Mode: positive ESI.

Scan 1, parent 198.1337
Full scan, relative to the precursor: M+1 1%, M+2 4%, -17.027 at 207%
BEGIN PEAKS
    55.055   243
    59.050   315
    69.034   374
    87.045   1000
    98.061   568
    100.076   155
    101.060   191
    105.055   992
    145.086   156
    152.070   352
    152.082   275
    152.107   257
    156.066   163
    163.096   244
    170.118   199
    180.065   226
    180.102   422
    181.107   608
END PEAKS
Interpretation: Ion formula C7H20NO5+; adduct and structure open. Confidence 0.98. RT = 5.7 min.
Fragment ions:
55.055 C4H7+ loss of C3H13NO5
59.050 C3H7O+ loss of C4H13NO4
69.034 C4H5O+ loss of C3H15NO4
87.045 C4H7O2+ loss of C3H13NO3
98.061 C5H8NO+ loss of C2H12O4
100.076 C5H10NO+ loss of C2H10O4
101.060 C5H9O2+ loss of C2H11NO3
105.055 C4H9O3+ loss of C3H11NO2
145.086 C7H13O3+ loss of 2 H2O + NH3
163.096 C7H15O4+ loss of H2O + NH3
181.107 C7H17O5+ loss of NH3

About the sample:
Species: Homo sapiens
Acquired on: Thermo Q Exactive HF hybrid Orbitrap
Study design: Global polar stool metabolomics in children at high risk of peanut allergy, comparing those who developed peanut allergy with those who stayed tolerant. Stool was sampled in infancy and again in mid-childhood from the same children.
Run details: material: feces; clinical group: peanut allergic; chromatography: HILIC; SeQuant ZIC-pHILIC (150 x 2.1 mm,5um); allergic infant: Allergic 8 yrs
Study: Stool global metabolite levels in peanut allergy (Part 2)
